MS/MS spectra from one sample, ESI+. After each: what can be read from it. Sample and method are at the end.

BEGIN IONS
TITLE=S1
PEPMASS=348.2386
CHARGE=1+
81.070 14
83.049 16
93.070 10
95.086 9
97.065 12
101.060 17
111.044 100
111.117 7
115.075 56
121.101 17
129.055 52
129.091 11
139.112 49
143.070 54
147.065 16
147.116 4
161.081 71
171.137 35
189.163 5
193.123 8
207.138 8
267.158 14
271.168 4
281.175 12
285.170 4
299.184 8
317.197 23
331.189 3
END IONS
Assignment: Ion C17H34NO6+, likely [M+NH4]+ of C17H30O6; structure open. Likely class: Fatty Acyls. Confidence 1.00. Eluted at 10.2 min.
Fragment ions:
- 317.197: C16H29O6+ (loss of CH5N)
- 299.184: C16H27O5+ (loss of CH7NO)
- 281.175: C16H25O4+ (loss of CH9NO2)
- 267.158: C15H23O4+ (loss of C2H11NO2)
- 189.163: C14H21+
- 171.137: C10H19O2+
- 161.081: C7H13O4+
- 147.065: C6H11O4+
- 143.070: C7H11O3+
- 139.112: C9H15O+
- 129.091: C7H13O2+
- 129.055: C6H9O3+
- 121.101: C9H13+
- 115.075: C6H11O2+
- 111.117: C8H15+
- 111.044: C6H7O2+
- 101.060: C5H9O2+
- 97.065: C6H9O+
- 95.086: C7H11+
- 93.070: C7H9+
- 83.049: C5H7O+
- 81.070: C6H9+

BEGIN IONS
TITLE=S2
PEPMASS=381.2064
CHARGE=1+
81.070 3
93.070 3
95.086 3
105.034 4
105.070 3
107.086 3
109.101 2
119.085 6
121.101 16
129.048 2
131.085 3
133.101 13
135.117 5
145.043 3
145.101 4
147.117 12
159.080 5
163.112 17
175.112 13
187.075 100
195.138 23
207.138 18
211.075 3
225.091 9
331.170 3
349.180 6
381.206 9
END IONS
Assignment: Composition C24H29O4+; not identified further. Confidence 0.97. Eluted at 10.4 min.
Fragment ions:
- 381.206: C24H29O4+ precursor
- 349.180: C23H25O3+ (loss of CH4O)
- 225.091: C15H13O2+
- 207.138: C13H19O2+
- 195.138: C12H19O2+
- 187.075: C12H11O2+
- 175.112: C12H15O+
- 163.112: C11H15O+
- 159.080: C11H11O+
- 147.117: C11H15+
- 135.117: C10H15+
- 133.101: C10H13+
- 121.101: C9H13+
- 119.085: C9H11+

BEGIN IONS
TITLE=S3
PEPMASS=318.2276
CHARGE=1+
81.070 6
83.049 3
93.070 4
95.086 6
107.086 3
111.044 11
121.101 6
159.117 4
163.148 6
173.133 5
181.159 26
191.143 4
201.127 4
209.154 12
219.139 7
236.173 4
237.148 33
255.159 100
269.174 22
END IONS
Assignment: Ion C16H32NO5+, likely [M+NH4]+ of C16H28O5; structure open. Confidence 0.98. Eluted at 10.0 min.
Fragment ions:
- 269.174: C15H25O4+ (loss of CH7NO)
- 255.159: C14H23O4+ (loss of C2H9NO)
- 237.148: C14H21O3+ (loss of C2H11NO2)
- 219.139: C14H19O2+ (loss of C2H13NO3)
- 209.154: C13H21O2+
- 181.159: C12H21O+
- 173.133: C13H17+
- 163.148: C12H19+
- 159.117: C12H15+
- 121.101: C9H13+
- 111.044: C6H7O2+
- 95.086: C7H11+
- 93.070: C7H9+
- 81.070: C6H9+

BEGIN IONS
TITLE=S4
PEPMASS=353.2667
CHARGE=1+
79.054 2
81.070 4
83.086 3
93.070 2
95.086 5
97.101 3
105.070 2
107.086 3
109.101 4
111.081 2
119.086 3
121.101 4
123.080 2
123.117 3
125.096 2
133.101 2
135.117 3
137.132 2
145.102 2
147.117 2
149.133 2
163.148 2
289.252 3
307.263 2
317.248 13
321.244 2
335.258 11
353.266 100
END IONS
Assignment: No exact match. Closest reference: FA 18:2;O ([M+H]+ 297.2424), shifted by +56.0262 (+C3H4O). Ion C21H37O4+, neutral C21H36O4. The formula is firmer than the structure. Eluted at 10.6 min.
Fragment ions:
- 353.266: C21H37O4+ precursor
- 335.258: C21H35O3+ (loss of H2O)
- 317.248: C21H33O2+ (loss of 2 H2O)
- 307.263: C20H35O2+ (loss of CH2O2)
- 289.252: C20H33O+ (loss of CH2O2 + H2O)
- 163.148: C12H19+
- 149.133: C11H17+
- 147.117: C11H15+
- 145.102: C11H13+
- 137.132: C10H17+
- 135.117: C10H15+
- 133.101: C10H13+
- 123.117: C9H15+
- 121.101: C9H13+
- 119.086: C9H11+
- 111.081: C7H11O+
- 109.101: C8H13+
- 107.086: C8H11+
- 105.070: C8H9+
- 97.101: C7H13+
- 95.086: C7H11+
- 93.070: C7H9+
- 83.086: C6H11+
- 81.070: C6H9+
- 79.054: C6H7+

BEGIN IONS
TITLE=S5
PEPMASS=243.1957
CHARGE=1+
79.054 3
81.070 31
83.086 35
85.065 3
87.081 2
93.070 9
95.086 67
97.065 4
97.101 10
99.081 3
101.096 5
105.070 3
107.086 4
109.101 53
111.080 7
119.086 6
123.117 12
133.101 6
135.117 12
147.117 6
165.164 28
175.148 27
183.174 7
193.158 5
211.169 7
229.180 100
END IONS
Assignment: Ion C14H27O3+, likely [M+H]+ of C14H26O3; structure open. Confidence 0.98. Eluted at 10.2 min.
Candidates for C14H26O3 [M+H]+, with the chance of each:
- methyl 11-oxotridecanoate, CCC(=O)CCCCCCCCCC(=O)OC: 0.14
- none of these: 0.86
Fragment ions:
- 229.180: C13H25O3+ (loss of CH2)
- 211.169: C13H23O2+ (loss of CH4O)
- 193.158: C13H21O+ (loss of CH6O2)
- 183.174: C12H23O+ (loss of C2H4O2)
- 175.148: C13H19+ (loss of CH8O3)
- 165.164: C12H21+ (loss of C2H6O3)
- 147.117: C11H15+ (loss of C3H12O3)
- 133.101: C10H13+
- 123.117: C9H15+
- 119.086: C9H11+
- 111.080: C7H11O+
- 109.101: C8H13+
- 107.086: C8H11+
- 101.096: C6H13O+
- 97.101: C7H13+
- 95.086: C7H11+
- 93.070: C7H9+
- 83.086: C6H11+
- 81.070: C6H9+

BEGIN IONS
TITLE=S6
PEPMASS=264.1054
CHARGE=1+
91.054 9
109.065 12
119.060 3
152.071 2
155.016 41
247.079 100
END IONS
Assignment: Composition C14H18NO2S+; not identified further. Likely class: Benzene and substituted derivatives. Confidence 0.98. Eluted at 9.8 min.
Fragment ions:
- 247.079: C14H15O2S+ (loss of NH3)
- 155.016: C7H7O2S+
- 109.065: C7H9O+
- 91.054: C7H7+

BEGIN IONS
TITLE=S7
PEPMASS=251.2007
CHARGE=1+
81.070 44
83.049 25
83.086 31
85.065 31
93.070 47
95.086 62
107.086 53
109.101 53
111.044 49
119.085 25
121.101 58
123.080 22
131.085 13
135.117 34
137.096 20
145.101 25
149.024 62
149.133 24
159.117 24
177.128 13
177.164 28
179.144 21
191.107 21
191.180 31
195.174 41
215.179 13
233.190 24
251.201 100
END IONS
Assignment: Composition C16H27O2+; not identified further. Confidence 0.99. Eluted at 10.3 min.
Fragment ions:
- 251.201: C16H27O2+ precursor
- 233.190: C16H25O+ (loss of H2O)
- 215.179: C16H23+ (loss of 2 H2O)
- 195.174: C13H23O+ (loss of C3H4O)
- 191.180: C14H23+ (loss of C2H4O2)
- 179.144: C12H19O+ (loss of C4H8O)
- 177.164: C13H21+ (loss of C3H6O2)
- 177.128: C12H17O+ (loss of C4H10O)
- 149.133: C11H17+
- 137.096: C9H13O+
- 135.117: C10H15+
- 131.085: C10H11+
- 123.080: C8H11O+
- 121.101: C9H13+
- 119.085: C9H11+
- 111.044: C6H7O2+
- 109.101: C8H13+
- 107.086: C8H11+
- 95.086: C7H11+
- 93.070: C7H9+
- 85.065: C5H9O+
- 83.086: C6H11+
- 83.049: C5H7O+
- 81.070: C6H9+

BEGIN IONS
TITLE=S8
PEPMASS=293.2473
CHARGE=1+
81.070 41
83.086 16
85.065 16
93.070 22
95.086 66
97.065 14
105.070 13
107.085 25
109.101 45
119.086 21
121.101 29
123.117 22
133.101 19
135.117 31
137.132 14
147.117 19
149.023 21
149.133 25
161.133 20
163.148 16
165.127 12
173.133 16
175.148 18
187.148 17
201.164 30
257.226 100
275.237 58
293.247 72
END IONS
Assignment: Composition C19H33O2+; not identified further. Confidence 1.00. Eluted at 10.8 min.
Fragment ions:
- 293.247: C19H33O2+ precursor
- 275.237: C19H31O+ (loss of H2O)
- 257.226: C19H29+ (loss of 2 H2O)
- 175.148: C13H19+
- 165.127: C11H17O+
- 163.148: C12H19+
- 161.133: C12H17+
- 149.133: C11H17+
- 147.117: C11H15+
- 137.132: C10H17+
- 135.117: C10H15+
- 133.101: C10H13+
- 123.117: C9H15+
- 121.101: C9H13+
- 119.086: C9H11+
- 109.101: C8H13+
- 107.085: C8H11+
- 105.070: C8H9+
- 97.065: C6H9O+
- 95.086: C7H11+
- 93.070: C7H9+
- 85.065: C5H9O+
- 83.086: C6H11+
- 81.070: C6H9+

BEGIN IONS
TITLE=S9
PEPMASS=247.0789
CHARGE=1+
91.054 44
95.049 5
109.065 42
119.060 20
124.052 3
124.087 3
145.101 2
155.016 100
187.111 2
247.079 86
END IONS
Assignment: Composition C14H15O2S+; not identified further. Confidence 0.99. Eluted at 9.8 min.
Fragment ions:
- 247.079: C14H15O2S+ precursor
- 155.016: C7H7O2S+ (loss of C7H8)
- 109.065: C7H9O+
- 95.049: C6H7O+
- 91.054: C7H7+

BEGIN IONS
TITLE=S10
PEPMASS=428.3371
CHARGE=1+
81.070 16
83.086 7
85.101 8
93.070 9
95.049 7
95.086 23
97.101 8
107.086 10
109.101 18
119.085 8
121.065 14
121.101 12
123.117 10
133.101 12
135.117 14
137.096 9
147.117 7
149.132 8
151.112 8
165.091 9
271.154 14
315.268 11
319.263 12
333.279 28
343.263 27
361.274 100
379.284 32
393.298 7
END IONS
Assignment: Ion C24H46NO5+, likely [M+NH4]+ of C24H42O5; structure open. Confidence 1.00. Eluted at 10.8 min.
Fragment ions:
- 379.284: C23H39O4+ (loss of CH7NO)
- 361.274: C23H37O3+ (loss of CH9NO2)
- 343.263: C23H35O2+ (loss of CH11NO3)
- 333.279: C22H37O2+ (loss of C2H9NO3)
- 319.263: C21H35O2+
- 315.268: C22H35O+
- 271.154: C14H23O5+
- 165.091: C10H13O2+
- 151.112: C10H15O+
- 149.132: C11H17+
- 147.117: C11H15+
- 137.096: C9H13O+
- 135.117: C10H15+
- 133.101: C10H13+
- 123.117: C9H15+
- 121.101: C9H13+
- 121.065: C8H9O+
- 119.085: C9H11+
- 109.101: C8H13+
- 107.086: C8H11+
- 97.101: C7H13+
- 95.086: C7H11+
- 95.049: C6H7O+
- 93.070: C7H9+
- 85.101: C6H13+
- 83.086: C6H11+
- 81.070: C6H9+

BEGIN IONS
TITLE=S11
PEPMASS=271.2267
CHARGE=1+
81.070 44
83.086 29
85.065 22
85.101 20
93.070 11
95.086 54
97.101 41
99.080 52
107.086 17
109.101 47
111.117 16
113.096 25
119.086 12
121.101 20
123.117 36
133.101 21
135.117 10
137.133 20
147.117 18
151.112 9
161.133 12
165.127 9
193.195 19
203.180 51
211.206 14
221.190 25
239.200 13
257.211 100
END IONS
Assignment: Composition C16H31O3+; not identified further. Confidence 1.00. Eluted at 10.8 min.
Fragment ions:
- 257.211: C15H29O3+ (loss of CH2)
- 239.200: C15H27O2+ (loss of CH4O)
- 221.190: C15H25O+ (loss of CH6O2)
- 211.206: C14H27O+ (loss of C2H4O2)
- 203.180: C15H23+ (loss of CH8O3)
- 193.195: C14H25+ (loss of C2H6O3)
- 147.117: C11H15+
- 137.133: C10H17+
- 135.117: C10H15+
- 133.101: C10H13+
- 123.117: C9H15+
- 121.101: C9H13+
- 119.086: C9H11+
- 113.096: C7H13O+
- 111.117: C8H15+
- 109.101: C8H13+
- 107.086: C8H11+
- 99.080: C6H11O+
- 97.101: C7H13+
- 95.086: C7H11+
- 93.070: C7H9+
- 85.101: C6H13+
- 85.065: C5H9O+
- 83.086: C6H11+
- 81.070: C6H9+

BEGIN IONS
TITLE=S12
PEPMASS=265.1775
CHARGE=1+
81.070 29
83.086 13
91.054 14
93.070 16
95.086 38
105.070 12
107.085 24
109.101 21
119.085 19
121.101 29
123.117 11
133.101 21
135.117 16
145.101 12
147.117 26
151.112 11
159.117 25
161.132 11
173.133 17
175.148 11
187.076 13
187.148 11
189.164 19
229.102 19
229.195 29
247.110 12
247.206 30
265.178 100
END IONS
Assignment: Ion C14H26NaO3+, likely [M+Na]+ of C14H26O3; structure open. This ion alone may not settle the call. Confidence 0.92. Eluted at 10.2 min.
Fragment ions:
- 265.178: C14H26NaO3+ precursor
- 189.164: C14H21+ (loss of H5NaO3)
- 187.148: C14H19+ (loss of H7NaO3)
- 175.148: C13H19+ (loss of CH7NaO3)
- 173.133: C13H17+ (loss of CH9NaO3)
- 161.132: C12H17+
- 159.117: C12H15+
- 151.112: C10H15O+
- 147.117: C11H15+
- 145.101: C11H13+
- 135.117: C10H15+
- 133.101: C10H13+
- 123.117: C9H15+
- 121.101: C9H13+
- 119.085: C9H11+
- 109.101: C8H13+
- 107.085: C8H11+
- 105.070: C8H9+
- 95.086: C7H11+
- 93.070: C7H9+
- 91.054: C7H7+
- 83.086: C6H11+
- 81.070: C6H9+

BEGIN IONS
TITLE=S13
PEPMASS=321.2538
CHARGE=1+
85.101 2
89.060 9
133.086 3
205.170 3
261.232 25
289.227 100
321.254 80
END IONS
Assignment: Ion C19H33N2O2+, likely [M+H]+ of C19H32N2O2; structure open. Confidence 0.96. Eluted at 10.0 min.
Fragment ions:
- 321.254: C19H33N2O2+ precursor
- 289.227: C18H29N2O+ (loss of CH4O)
- 261.232: C17H29N2+ (loss of C2H4O2)

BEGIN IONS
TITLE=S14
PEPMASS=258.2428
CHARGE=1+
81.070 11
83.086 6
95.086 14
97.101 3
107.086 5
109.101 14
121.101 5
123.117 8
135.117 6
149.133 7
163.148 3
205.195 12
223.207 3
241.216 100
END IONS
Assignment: Composition C15H32NO2+; not identified further. Confidence 1.00. Eluted at 10.3 min.
Fragment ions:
- 241.216: C15H29O2+ (loss of NH3)
- 205.195: C15H25+ (loss of 2 H2O + NH3)
- 135.117: C10H15+
- 123.117: C9H15+
- 121.101: C9H13+
- 109.101: C8H13+
- 107.086: C8H11+
- 95.086: C7H11+
- 83.086: C6H11+
- 81.070: C6H9+

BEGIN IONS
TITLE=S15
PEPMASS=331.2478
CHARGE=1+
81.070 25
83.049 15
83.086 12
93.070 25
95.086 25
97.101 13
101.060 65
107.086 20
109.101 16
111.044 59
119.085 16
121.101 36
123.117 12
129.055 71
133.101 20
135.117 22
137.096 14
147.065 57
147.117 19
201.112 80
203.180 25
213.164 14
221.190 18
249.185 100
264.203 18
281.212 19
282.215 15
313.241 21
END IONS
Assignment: Ion C18H35O5+, likely [M+H]+ of C18H34O5; structure open. Confidence 0.99. Eluted at 10.5 min.
Fragment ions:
- 281.212: C17H29O3+ (loss of CH6O2)
- 249.185: C16H25O2+ (loss of C2H10O3)
- 221.190: C15H25O+
- 213.164: C16H21+
- 203.180: C15H23+
- 201.112: C10H17O4+
- 147.117: C11H15+
- 147.065: C6H11O4+
- 137.096: C9H13O+
- 135.117: C10H15+
- 133.101: C10H13+
- 129.055: C6H9O3+
- 123.117: C9H15+
- 121.101: C9H13+
- 119.085: C9H11+
- 111.044: C6H7O2+
- 109.101: C8H13+
- 107.086: C8H11+
- 101.060: C5H9O2+
- 97.101: C7H13+
- 95.086: C7H11+
- 93.070: C7H9+
- 83.086: C6H11+
- 83.049: C5H7O+
- 81.070: C6H9+

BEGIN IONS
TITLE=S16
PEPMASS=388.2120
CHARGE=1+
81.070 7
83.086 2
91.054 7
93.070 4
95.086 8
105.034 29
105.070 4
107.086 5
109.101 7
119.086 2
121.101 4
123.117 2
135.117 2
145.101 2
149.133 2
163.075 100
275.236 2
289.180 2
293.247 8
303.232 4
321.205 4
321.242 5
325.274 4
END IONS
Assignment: Composition C22H30NO5+; not identified further. Confidence 0.98. Eluted at 10.4 min.
Fragment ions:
- 163.075: C10H11O2+
- 121.101: C9H13+
- 109.101: C8H13+
- 107.086: C8H11+
- 105.034: C7H5O+
- 95.086: C7H11+
- 91.054: C7H7+
- 81.070: C6H9+

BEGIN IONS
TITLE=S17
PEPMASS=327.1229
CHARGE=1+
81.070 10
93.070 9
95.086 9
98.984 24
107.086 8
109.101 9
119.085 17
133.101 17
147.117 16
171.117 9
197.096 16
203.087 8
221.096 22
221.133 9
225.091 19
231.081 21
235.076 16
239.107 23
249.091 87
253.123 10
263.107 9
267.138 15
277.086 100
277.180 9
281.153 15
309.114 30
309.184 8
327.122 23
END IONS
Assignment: Composition C19H19O5+; not identified further. Confidence 1.00. Eluted at 9.7 min.
Fragment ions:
- 327.122: C19H19O5+ precursor
- 309.114: C19H17O4+ (loss of H2O)
- 277.086: C18H13O3+ (loss of CH6O2)
- 263.107: C18H15O2+ (loss of CH2O2 + H2O)
- 253.123: C17H17O2+ (loss of C2H2O3)
- 249.091: C17H13O2+ (loss of C2H6O3)
- 239.107: C16H15O2+ (loss of C3H4O3)
- 235.076: C16H11O2+ (loss of C3H8O3)
- 231.081: C17H11O+ (loss of C2H8O4)
- 225.091: C15H13O2+
- 221.133: C17H17+
- 221.096: C16H13O+
- 197.096: C14H13O+
- 171.117: C13H15+
- 147.117: C11H15+
- 133.101: C10H13+
- 119.085: C9H11+
- 109.101: C8H13+
- 107.086: C8H11+
- 95.086: C7H11+
- 93.070: C7H9+
- 81.070: C6H9+

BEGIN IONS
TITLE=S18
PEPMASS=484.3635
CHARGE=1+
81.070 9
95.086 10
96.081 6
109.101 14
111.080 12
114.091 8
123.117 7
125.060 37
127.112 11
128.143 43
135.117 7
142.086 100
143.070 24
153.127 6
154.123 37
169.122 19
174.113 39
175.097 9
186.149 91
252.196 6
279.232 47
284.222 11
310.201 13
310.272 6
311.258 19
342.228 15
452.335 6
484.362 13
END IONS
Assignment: Composition C27H50NO6+; not identified further. Confidence 0.97. Eluted at 10.6 min.
Fragment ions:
- 484.362: C27H50NO6+ precursor
- 452.335: C26H46NO5+ (loss of CH4O)
- 342.228: C18H32NO5+
- 311.258: C19H35O3+
- 310.201: C17H28NO4+
- 284.222: C16H30NO3+
- 279.232: C18H31O2+
- 252.196: C15H26NO2+
- 186.149: C10H20NO2+
- 175.097: C8H15O4+
- 174.113: C8H16NO3+
- 169.122: C10H17O2+
- 154.123: C9H16NO+
- 153.127: C10H17O+
- 143.070: C7H11O3+
- 142.086: C7H12NO2+
- 135.117: C10H15+
- 128.143: C8H18N+
- 127.112: C8H15O+
- 125.060: C7H9O2+
- 123.117: C9H15+
- 114.091: C6H12NO+
- 111.080: C7H11O+
- 109.101: C8H13+
- 96.081: C6H10N+
- 95.086: C7H11+
- 81.070: C6H9+

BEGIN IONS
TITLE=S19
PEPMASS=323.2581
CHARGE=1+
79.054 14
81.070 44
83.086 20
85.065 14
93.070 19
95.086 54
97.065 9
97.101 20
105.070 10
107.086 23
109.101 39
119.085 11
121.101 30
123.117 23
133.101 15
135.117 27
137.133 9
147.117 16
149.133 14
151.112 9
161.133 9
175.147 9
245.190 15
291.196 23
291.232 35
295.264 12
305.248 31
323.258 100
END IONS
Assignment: Composition C20H35O3+; not identified further. Confidence 1.00. Eluted at 10.8 min.
Fragment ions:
- 323.258: C20H35O3+ precursor
- 305.248: C20H33O2+ (loss of H2O)
- 295.264: C19H35O2+ (loss of CO)
- 291.232: C19H31O2+ (loss of CH4O)
- 245.190: C17H25O+ (loss of C3H10O2)
- 175.147: C13H19+
- 161.133: C12H17+
- 151.112: C10H15O+
- 149.133: C11H17+
- 147.117: C11H15+
- 137.133: C10H17+
- 135.117: C10H15+
- 133.101: C10H13+
- 123.117: C9H15+
- 121.101: C9H13+
- 119.085: C9H11+
- 109.101: C8H13+
- 107.086: C8H11+
- 105.070: C8H9+
- 97.101: C7H13+
- 97.065: C6H9O+
- 95.086: C7H11+
- 93.070: C7H9+
- 85.065: C5H9O+
- 83.086: C6H11+
- 81.070: C6H9+
- 79.054: C6H7+

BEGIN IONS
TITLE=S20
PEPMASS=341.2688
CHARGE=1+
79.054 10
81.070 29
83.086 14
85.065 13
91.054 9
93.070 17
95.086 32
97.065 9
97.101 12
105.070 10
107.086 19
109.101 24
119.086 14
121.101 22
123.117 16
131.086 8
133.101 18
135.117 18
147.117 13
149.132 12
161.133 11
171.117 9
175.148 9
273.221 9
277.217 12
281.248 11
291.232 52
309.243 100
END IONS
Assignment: Ion C20H37O4+, likely [M+H]+ of C20H36O4; structure open. Likely class: Fatty Acyls. Confidence 0.74. Eluted at 10.7 min.
Fragment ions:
- 309.243: C19H33O3+ (loss of CH4O)
- 291.232: C19H31O2+ (loss of CH6O2)
- 281.248: C18H33O2+ (loss of C2H4O2)
- 277.217: C18H29O2+ (loss of C2H8O2)
- 273.221: C19H29O+ (loss of CH8O3)
- 175.148: C13H19+
- 171.117: C13H15+
- 161.133: C12H17+
- 149.132: C11H17+
- 147.117: C11H15+
- 135.117: C10H15+
- 133.101: C10H13+
- 131.086: C10H11+
- 123.117: C9H15+
- 121.101: C9H13+
- 119.086: C9H11+
- 109.101: C8H13+
- 107.086: C8H11+
- 105.070: C8H9+
- 97.101: C7H13+
- 97.065: C6H9O+
- 95.086: C7H11+
- 93.070: C7H9+
- 91.054: C7H7+
- 85.065: C5H9O+
- 83.086: C6H11+
- 81.070: C6H9+
- 79.054: C6H7+

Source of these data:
Source given for the study: environmental samples
Mass spectrometer: Q Exactive
Sample: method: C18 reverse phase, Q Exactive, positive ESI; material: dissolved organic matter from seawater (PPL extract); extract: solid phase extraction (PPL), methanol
Dataset: Lab ETNP 2017 and 2018
